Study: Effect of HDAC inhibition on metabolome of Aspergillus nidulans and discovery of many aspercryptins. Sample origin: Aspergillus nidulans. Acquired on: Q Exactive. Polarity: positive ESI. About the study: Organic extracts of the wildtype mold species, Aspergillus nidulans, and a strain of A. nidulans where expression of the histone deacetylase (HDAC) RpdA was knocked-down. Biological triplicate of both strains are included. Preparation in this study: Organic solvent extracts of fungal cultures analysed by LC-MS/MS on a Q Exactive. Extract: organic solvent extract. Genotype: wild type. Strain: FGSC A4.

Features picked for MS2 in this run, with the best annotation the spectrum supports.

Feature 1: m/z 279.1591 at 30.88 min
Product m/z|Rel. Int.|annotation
149.023|100|C8H5O3+
261.112|29|
57.071|11|C4H9+
158.053|3|
167.034|3|
157.050|3|
150.027|2|
262.115|2|
129.091|1|
Identity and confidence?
Likely formula C16H22O4 ([M+H]+, ion C16H23O4+).
Structure candidates for C16H22O4 [M+H]+, most likely first: Dibutyl phthalate, CCCCOC(=O)c1ccccc1C(=O)OCCCC (0.30); Diisobutyl phthalate, CC(C)COC(=O)c1ccccc1C(=O)OCC(C)C (0.11); none of these (0.59)

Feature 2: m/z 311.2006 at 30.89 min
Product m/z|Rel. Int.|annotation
311.200|100|precursor
101.060|35|C5H9O2+
293.190|32|C21H25O+ (H2O lost)
253.159|14|C18H21O+ (C3H6O lost)
187.112|12|C13H15O+
275.179|10|C21H23+ (2 H2O lost)
235.148|10|C18H19+ (C3H8O2 lost)
197.133|9|C15H17+
251.143|9|C18H19O+ (C3H8O lost)
283.206|9|C20H27O+ (CO lost)
What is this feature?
The ion is C21H27O2+.

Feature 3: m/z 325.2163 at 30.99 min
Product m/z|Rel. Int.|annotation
253.159|100|C18H21O+ (C4H8O lost)
235.148|82|C18H19+ (C4H10O2 lost)
325.216|80|precursor
307.206|62|C22H27O+ (H2O lost)
69.034|30|C4H5O+
143.086|27|C11H11+
223.148|27|C17H19+
297.185|24|C20H25O2+ (C2H4 lost)
215.143|21|C15H19O+
225.164|19|C17H21+
Which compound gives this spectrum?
The ion is C22H29O2+.

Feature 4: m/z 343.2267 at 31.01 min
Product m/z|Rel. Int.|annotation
269.190|100|C19H25O+ (C3H6O2 lost)
253.159|78|C18H21O+ (C4H10O2 lost)
235.148|74|
271.169|56|C18H23O2+ (C4H8O lost)
325.216|47|C22H29O2+ (H2O lost)
307.206|41|C22H27O+ (2 H2O lost)
223.148|30|C17H19+
143.086|30|C11H11+
300.087|26|
225.164|25|C17H21+
Annotation?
The ion is C22H31O3+.

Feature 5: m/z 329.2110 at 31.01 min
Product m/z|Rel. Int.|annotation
311.201|100|C21H27O2+ (H2O lost)
329.211|61|precursor
241.159|30|C17H21O+ (C4H8O2 lost)
293.190|23|C21H25O+ (2 H2O lost)
98.985|13|
255.175|12|C18H23O+ (C3H6O2 lost)
253.159|11|C18H21O+ (C3H8O2 lost)
187.112|10|C13H15O+
269.154|9|C18H21O2+ (C3H8O lost)
227.143|9|C16H19O+
Annotation?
The ion is C21H29O3+.

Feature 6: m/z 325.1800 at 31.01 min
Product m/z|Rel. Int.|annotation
253.159|100|C18H21O+ (C3H4O2 lost)
235.148|84|C18H19+ (C3H6O3 lost)
307.206|62|
69.034|31|C4H5O+
297.185|27|C20H25O2+ (CO lost)
143.086|27|C11H11+
223.148|24|C17H19+
215.143|20|C15H19O+
225.164|19|C17H21+
155.086|17|C12H11+
Best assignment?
The ion is C21H25O3+.

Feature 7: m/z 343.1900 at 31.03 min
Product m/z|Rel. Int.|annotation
269.190|100|C19H25O+ (C2H2O3 lost)
253.159|83|C18H21O+ (C3H6O3 lost)
235.148|77|C18H19+
271.169|56|C18H23O2+ (C3H4O2 lost)
325.216|51|
307.206|39|
223.148|30|C17H19+
300.087|30|
143.086|27|C11H11+
225.164|26|C17H21+
What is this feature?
Best ion formula, uncertain: C21H27O4+.

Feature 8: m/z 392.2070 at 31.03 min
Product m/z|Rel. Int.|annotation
149.023|100|C8H5O3+
297.149|29|C19H21O3+ (C2H9NO3 lost)
375.180|20|C21H27O6+ (NH3 lost)
357.170|20|C21H25O5+ (H2O + NH3 lost)
269.154|19|C18H21O2+
167.034|16|C8H7O4+
71.086|14|C5H11+
339.159|13|C21H23O4+ (2 H2O + NH3 lost)
299.128|12|C18H19O4+ (C3H11NO2 lost)
150.027|10|
Annotation?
Likely formula C21H26O6 ([M+NH4]+, ion C21H30NO6+).

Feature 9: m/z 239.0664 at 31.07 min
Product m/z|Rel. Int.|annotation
179.034|100|C9H7O4+ (CH4N2O lost)
196.060|51|C9H10NO4+ (HNCO lost)
178.050|31|C9H8NO3+ (CH3NO2 lost)
163.075|6|
222.040|4|C10H8NO5+ (NH3 lost)
239.066|4|precursor
180.037|3|
105.034|2|
91.055|2|
188.071|2|
Annotation?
Best ion formula, uncertain: C10H11N2O5+.

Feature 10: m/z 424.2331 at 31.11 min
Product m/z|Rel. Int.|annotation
343.190|100|C21H27O4+ (CH7NO3 lost)
371.185|64|C22H27O5+ (2 H2O + NH3 lost)
283.169|49|C19H23O2+
389.196|42|C22H29O6+ (H2O + NH3 lost)
325.180|40|C21H25O3+ (CH9NO4 lost)
311.164|40|C20H23O3+
325.216|36|
293.154|34|C20H21O2+
353.175|26|C22H25O4+ (H9NO3 lost)
251.143|26|
What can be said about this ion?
Likely formula C22H30O7 ([M+NH4]+, ion C22H34NO7+).
Structure candidates for C22H30O7 [M+NH4]+, most likely first: C=C1CC23CC1(O)CCC2C1(C=O)CC(O)CC(C)(C(=O)OC)C1C3C(=O)OC (0.18); C=C1C(O)C23CC1(O)CCC2C1(C=O)CCCC(C)(C(=O)OC)C1C3C(=O)OC (0.05); C=C1CC23CC1(O)C(O)CC2C1(C=O)CCCC(C)(C(=O)OC)C1C3C(=O)OC (0.05); C=C1CC23CC1(O)CCC2C1(C=O)CCC(O)C(C)(C(=O)OC)C1C3C(=O)OC (0.04); none of these (0.68)

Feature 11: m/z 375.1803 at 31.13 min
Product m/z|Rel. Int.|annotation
297.149|100|C19H21O3+ (C2H6O3 lost)
269.154|86|C18H21O2+
357.170|70|C21H25O5+ (H2O lost)
299.128|50|C18H19O4+ (C3H8O2 lost)
339.159|42|C21H23O4+ (2 H2O lost)
375.180|39|precursor
251.143|36|C18H19O+
311.164|32|C20H23O3+ (CH2O2 + H2O lost)
329.175|31|C20H25O4+ (CH2O2 lost)
325.071|27|
Annotation?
The ion is C21H27O6+.

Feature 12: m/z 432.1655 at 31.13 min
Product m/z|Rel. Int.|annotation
222.076|100|C11H12NO4+
396.144|86|C22H22NO6+ (2 H2O lost)
414.155|85|C22H24NO7+ (H2O lost)
432.165|37|precursor
220.060|21|C11H10NO4+
342.097|17|C18H16NO6+ (C4H10O2 lost)
356.113|15|C19H18NO6+ (C3H8O2 lost)
98.985|10|
371.113|8|C20H19O7+ (C2H7NO lost)
346.092|7|C17H16NO7+ (C5H10O lost)
Identity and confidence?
Likely formula C22H25NO8 ([M+H]+, ion C22H26NO8+).

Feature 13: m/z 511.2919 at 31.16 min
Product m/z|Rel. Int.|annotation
265.155|100|C14H21N2O3+
120.081|87|C8H10N+
219.149|67|C13H19N2O+
247.144|57|C14H19N2O2+
295.144|16|C18H19N2O2+
267.149|15|C17H19N2O+
72.082|11|C4H10N+
412.224|6|C23H30N3O4+ (C5H9NO lost)
185.117|6|C10H17O3+
394.212|4|
Annotation?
Likely formula C28H38N4O5 ([M+H]+, ion C28H39N4O5+). Class: Polypeptides.
Structure candidates for C28H38N4O5 [M+H]+, most likely first: CC(C)C(N)C(=O)NC(Cc1ccccc1)C(=O)NC(Cc1ccccc1)C(=O)NC(C(=O)O)C(C)C (in silico) (0.20); Bilaid A, CC(C)C(NC(=O)C(N)Cc1ccccc1)C(=O)NC(C(=O)NC(Cc1ccccc1)C(=O)O)C(C)C (0.05); none of these (0.75)

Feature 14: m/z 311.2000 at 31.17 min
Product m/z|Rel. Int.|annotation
101.060|100|C5H9O2+
311.200|83|precursor
293.190|22|C21H25O+ (H2O lost)
253.159|10|C18H21O+ (C3H6O lost)
251.143|9|C18H19O+ (C3H8O lost)
187.112|8|C13H15O+
209.133|8|C16H17+
275.179|7|C21H23+ (2 H2O lost)
237.164|7|C18H21+ (C3H6O2 lost)
102.063|7|
What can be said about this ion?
The ion is C21H27O2+.

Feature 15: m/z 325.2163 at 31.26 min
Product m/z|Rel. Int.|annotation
253.159|100|C18H21O+ (C4H8O lost)
235.148|99|C18H19+ (C4H10O2 lost)
325.216|91|precursor
297.185|75|C20H25O2+ (C2H4 lost)
307.206|63|C22H27O+ (H2O lost)
237.164|44|C18H21+ (C4H8O2 lost)
69.034|32|C4H5O+
143.086|30|C11H11+
223.148|27|C17H19+
209.133|27|C16H17+
Identity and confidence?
The ion is C22H29O2+.

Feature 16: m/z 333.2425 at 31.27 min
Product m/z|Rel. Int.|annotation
315.232|100|C21H31O2+ (H2O lost)
297.221|55|C21H29O+ (2 H2O lost)
167.107|31|C10H15O2+
279.211|28|C21H27+ (3 H2O lost)
173.133|23|C13H17+
261.185|20|C17H25O2+ (C4H8O lost)
187.148|19|C14H19+
225.164|18|
243.174|16|C17H23O+ (C4H10O2 lost)
187.096|14|
Annotation?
The ion is C21H33O3+.

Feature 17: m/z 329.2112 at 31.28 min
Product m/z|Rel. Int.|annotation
311.201|100|C21H27O2+ (H2O lost)
329.211|91|precursor
293.190|30|C21H25O+ (2 H2O lost)
269.154|26|C18H21O2+ (C3H8O lost)
241.159|24|C17H21O+ (C4H8O2 lost)
98.985|22|
310.188|17|
255.175|16|C18H23O+ (C3H6O2 lost)
187.112|15|C13H15O+
253.159|13|C18H21O+ (C3H8O2 lost)
Which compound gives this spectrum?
The ion is C21H29O3+.

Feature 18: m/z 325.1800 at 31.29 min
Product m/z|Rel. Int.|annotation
253.159|100|C18H21O+ (C3H4O2 lost)
235.148|86|C18H19+ (C3H6O3 lost)
297.185|79|C20H25O2+ (CO lost)
307.206|61|
237.164|43|C18H21+ (C3H4O3 lost)
325.180|35|precursor
69.034|31|C4H5O+
143.086|27|C11H11+
223.148|25|C17H19+
209.133|25|C16H17+
What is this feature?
The ion is C21H25O3+.

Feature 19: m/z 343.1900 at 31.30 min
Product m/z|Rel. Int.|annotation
269.190|100|C19H25O+ (C2H2O3 lost)
300.087|78|
253.159|75|C18H21O+ (C3H6O3 lost)
325.071|75|
235.148|71|C18H19+
285.185|69|C19H25O2+ (C2H2O2 lost)
325.216|64|
343.191|59|precursor
271.169|57|C18H23O2+ (C3H4O2 lost)
283.169|49|C19H23O2+ (C2H4O2 lost)
Identity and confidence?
The ion is C21H27O4+.

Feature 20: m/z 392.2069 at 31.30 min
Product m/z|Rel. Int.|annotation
149.023|100|C8H5O3+
297.148|41|C19H21O3+ (C2H9NO3 lost)
375.180|28|C21H27O6+ (NH3 lost)
269.154|28|C18H21O2+
357.170|27|C21H25O5+ (H2O + NH3 lost)
339.159|20|C21H23O4+ (2 H2O + NH3 lost)
299.128|18|C18H19O4+ (C3H11NO2 lost)
167.034|16|C8H7O4+
71.086|13|C5H11+
329.175|12|C20H25O4+ (CH5NO2 lost)
Annotation?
Likely formula C21H26O6 ([M+NH4]+, ion C21H30NO6+).

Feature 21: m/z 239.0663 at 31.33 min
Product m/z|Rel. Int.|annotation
179.034|100|C9H7O4+ (CH4N2O lost)
196.060|51|C9H10NO4+ (HNCO lost)
178.050|32|C9H8NO3+ (CH3NO2 lost)
163.075|10|
222.040|4|C10H8NO5+ (NH3 lost)
188.071|4|
239.066|4|precursor
180.037|3|
105.034|3|
221.081|3|
What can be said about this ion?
Best ion formula, uncertain: C10H11N2O5+.

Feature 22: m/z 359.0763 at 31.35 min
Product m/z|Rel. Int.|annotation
359.076|100|precursor
341.065|42|C18H13O7+ (H2O lost)
313.070|13|C17H13O6+ (CH2O2 lost)
301.070|11|C16H13O6+ (C2H2O2 lost)
300.063|7|C16H12O6+•
285.076|4|C16H13O5+ (C2H2O3 lost)
331.081|4|C17H15O7+ (CO lost)
323.128|3|
341.137|2|
299.055|2|C16H11O6+ (C2H4O2 lost)
Which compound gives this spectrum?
Likely formula C18H14O8 ([M+H]+, ion C18H15O8+).

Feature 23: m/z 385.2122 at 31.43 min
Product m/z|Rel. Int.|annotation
297.185|100|C20H25O2+ (C2H4N2O2 lost)
325.180|25|C21H25O3+ (CH4N2O lost)
324.196|22|C21H26NO2+ (CH3NO2 lost)
59.050|21|C3H7O+
117.091|18|C6H13O2+
237.164|16|C18H21+
279.174|13|C20H23O+
307.169|11|C21H23O2+ (CH6N2O2 lost)
368.185|10|C22H26NO4+ (NH3 lost)
350.175|8|C22H24NO3+ (H2O + NH3 lost)
What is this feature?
The ion is C22H29N2O4+.

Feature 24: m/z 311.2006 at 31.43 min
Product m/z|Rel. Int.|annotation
101.060|100|C5H9O2+
311.200|57|precursor
293.190|17|C21H25O+ (H2O lost)
251.143|12|C18H19O+ (C3H8O lost)
209.132|10|C16H17+
223.148|7|C17H19+ (C4H8O2 lost)
293.154|7|
269.153|7|C18H21O2+ (C3H6 lost)
102.063|6|
253.159|6|C18H21O+ (C3H6O lost)
Which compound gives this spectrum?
The ion is C21H27O2+.

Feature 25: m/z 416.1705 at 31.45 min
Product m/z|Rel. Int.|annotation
285.039|100|C15H9O6+
355.117|72|C20H19O6+ (C2H7NO lost)
62.061|24|C2H8NO+
356.121|4|
286.043|4|
284.173|3|
302.183|3|
344.193|2|
326.183|2|
238.167|1|
Annotation?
Likely formula C22H25NO7 ([M+H]+, ion C22H26NO7+). Class: Anthracenes.
Structure candidates for C22H25NO7 [M+H]+, most likely first: CCCCCC(NCCO)c1c(O)cc2c(c1O)C(=O)c1c(O)cc(O)cc1C2=O (in silico) (0.14); none of these (0.86)

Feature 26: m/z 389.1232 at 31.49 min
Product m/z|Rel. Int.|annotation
371.112|100|C20H19O7+ (H2O lost)
343.118|66|C19H19O6+ (CH2O2 lost)
297.039|49|
283.060|47|C16H11O5+
283.169|45|
269.044|44|C15H9O5+
329.102|43|C18H17O6+ (C2H4O2 lost)
371.076|41|
285.112|37|C17H17O4+
311.091|35|C18H15O5+ (C2H6O3 lost)
What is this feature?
Likely formula C20H20O8 ([M+H]+, ion C20H21O8+).

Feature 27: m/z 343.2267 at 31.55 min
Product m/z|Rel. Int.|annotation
285.185|100|C19H25O2+ (C3H6O lost)
325.070|99|
343.226|97|precursor
269.190|46|C19H25O+ (C3H6O2 lost)
300.086|40|
325.216|36|C22H29O2+ (H2O lost)
253.159|29|C18H21O+ (C4H10O2 lost)
283.169|27|C19H23O2+ (C3H8O lost)
235.148|24|
271.169|22|C18H23O2+ (C4H8O lost)
Annotation?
The ion is C22H31O3+.

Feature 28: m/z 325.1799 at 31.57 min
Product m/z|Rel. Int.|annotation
297.185|100|C20H25O2+ (CO lost)
235.148|45|C18H19+ (C3H6O3 lost)
237.164|44|C18H21+ (C3H4O3 lost)
253.159|42|C18H21O+ (C3H4O2 lost)
325.180|32|precursor
307.206|28|
282.124|22|
265.159|17|C19H21O+ (C2H4O2 lost)
209.132|16|C16H17+
307.169|15|C21H23O2+ (H2O lost)
Which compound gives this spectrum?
The ion is C21H25O3+.

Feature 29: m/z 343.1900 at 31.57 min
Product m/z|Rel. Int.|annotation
285.185|100|C19H25O2+ (C2H2O2 lost)
325.070|88|
269.190|43|C19H25O+ (C2H2O3 lost)
300.086|37|
325.216|33|
343.192|28|precursor
283.169|27|C19H23O2+ (C2H4O2 lost)
253.159|26|C18H21O+ (C3H6O3 lost)
235.148|24|C18H19+
307.205|21|
What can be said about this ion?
The ion is C21H27O4+.

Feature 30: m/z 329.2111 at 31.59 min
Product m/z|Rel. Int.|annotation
329.211|100|precursor
311.201|81|C21H27O2+ (H2O lost)
293.190|37|C21H25O+ (2 H2O lost)
98.985|30|
269.154|27|C18H21O2+ (C3H8O lost)
283.206|25|C20H27O+ (CH2O2 lost)
241.159|19|C17H21O+ (C4H8O2 lost)
265.195|18|C20H25+ (CH2O2 + H2O lost)
255.174|16|C18H23O+ (C3H6O2 lost)
209.133|15|C16H17+
What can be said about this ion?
The ion is C21H29O3+.

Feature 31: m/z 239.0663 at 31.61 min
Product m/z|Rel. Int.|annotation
179.034|100|C9H7O4+ (CH4N2O lost)
196.060|52|C9H10NO4+ (HNCO lost)
178.050|30|C9H8NO3+ (CH3NO2 lost)
163.075|18|
221.081|9|
105.034|7|C7H5O+
167.034|7|C8H7O4+ (C2H4N2O lost)
222.040|5|C10H8NO5+ (NH3 lost)
91.055|5|C7H7+
59.050|5|C3H7O+
Best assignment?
Best ion formula, uncertain: C10H11N2O5+.

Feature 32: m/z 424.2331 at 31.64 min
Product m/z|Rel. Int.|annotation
283.169|100|C19H23O2+
371.185|69|C22H27O5+ (2 H2O + NH3 lost)
343.190|54|C21H27O4+ (CH7NO3 lost)
389.196|49|C22H29O6+ (H2O + NH3 lost)
311.164|47|C20H23O3+
251.143|42|
361.201|29|C21H29O5+ (CH5NO2 lost)
325.180|29|C21H25O3+ (CH9NO4 lost)
223.148|28|C17H19+
293.154|27|C20H21O2+
Annotation?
Likely formula C22H30O7 ([M+NH4]+, ion C22H34NO7+).
Structure candidates for C22H30O7 [M+NH4]+, most likely first: C=C1CC23CC1(O)CCC2C1(C=O)CC(O)CC(C)(C(=O)OC)C1C3C(=O)OC (0.18); C=C1C(O)C23CC1(O)CCC2C1(C=O)CCCC(C)(C(=O)OC)C1C3C(=O)OC (0.05); C=C1CC23CC1(O)C(O)CC2C1(C=O)CCCC(C)(C(=O)OC)C1C3C(=O)OC (0.05); C=C1CC23CC1(O)CCC2C1(C=O)CCC(O)C(C)(C(=O)OC)C1C3C(=O)OC (0.04); none of these (0.68)

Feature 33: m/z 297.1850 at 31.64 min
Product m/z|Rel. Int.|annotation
297.185|100|precursor
237.164|31|C18H21+ (C2H4O2 lost)
223.148|22|C17H19+ (C3H6O2 lost)
209.133|21|C16H17+ (C4H8O2 lost)
225.164|17|C17H21+ (C3H4O2 lost)
269.102|16|
251.143|13|C18H19O+ (C2H6O lost)
279.174|13|C20H23O+ (H2O lost)
279.211|12|
141.055|9|
Identity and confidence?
The ion is C20H25O2+.

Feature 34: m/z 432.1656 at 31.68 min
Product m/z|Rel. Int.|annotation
396.144|100|C22H22NO6+ (2 H2O lost)
414.154|71|C22H24NO7+ (H2O lost)
222.076|50|C11H12NO4+
220.060|25|C11H10NO4+
432.165|19|precursor
371.112|7|C20H19O7+ (C2H7NO lost)
342.097|6|C18H16NO6+ (C4H10O2 lost)
353.102|5|C20H17O6+ (C2H9NO2 lost)
346.092|5|C17H16NO7+ (C5H10O lost)
415.158|4|
What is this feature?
The ion is C22H26NO8+.

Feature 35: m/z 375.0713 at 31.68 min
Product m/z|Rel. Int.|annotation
325.034|100|C17H9O7+ (CH6O2 lost)
375.071|70|precursor
357.060|51|C18H13O8+ (H2O lost)
329.065|29|C17H13O7+ (CH2O2 lost)
343.045|18|C17H11O8+ (CH4O lost)
301.070|10|C16H13O6+ (C2H2O3 lost)
297.148|10|
269.154|8|
315.050|7|C16H11O7+ (C2H4O2 lost)
325.071|6|
What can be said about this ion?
Likely formula C18H14O9 ([M+H]+, ion C18H15O9+).

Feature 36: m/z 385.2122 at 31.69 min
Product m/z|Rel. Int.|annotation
297.185|100|C20H25O2+ (C2H4N2O2 lost)
325.180|23|C21H25O3+ (CH4N2O lost)
324.196|15|C21H26NO2+ (CH3NO2 lost)
237.164|15|C18H21+
279.174|12|C20H23O+
59.050|10|C3H7O+
129.091|10|C7H13O2+
368.186|10|C22H26NO4+ (NH3 lost)
307.169|10|C21H23O2+ (CH6N2O2 lost)
117.091|9|C6H13O2+
Best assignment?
The ion is C22H29N2O4+.

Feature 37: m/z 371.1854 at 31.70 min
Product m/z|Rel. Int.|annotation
311.164|100|C20H23O3+ (C2H4O2 lost)
283.169|90|C19H23O2+ (C3H4O3 lost)
147.065|86|C6H11O4+
251.143|77|C18H19O+
129.055|64|C6H9O3+
325.180|57|C21H25O3+ (CH2O2 lost)
91.058|57|
311.201|52|
371.185|51|precursor
293.154|47|C20H21O2+ (C2H6O3 lost)
What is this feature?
The ion is C22H27O5+. Possibly formed in the source. Possibly an in-source product of 32.

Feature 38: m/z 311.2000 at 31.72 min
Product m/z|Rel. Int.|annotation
311.200|100|precursor
101.060|46|C5H9O2+
293.190|29|C21H25O+ (H2O lost)
251.143|21|C18H19O+ (C3H8O lost)
209.132|18|C16H17+
223.148|12|C17H19+ (C4H8O2 lost)
269.153|9|C18H21O2+ (C3H6 lost)
265.195|9|C20H25+ (CH2O2 lost)
293.154|9|
237.127|9|C17H17O+ (C4H10O lost)
Annotation?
Best ion formula, uncertain: C21H27O2+.
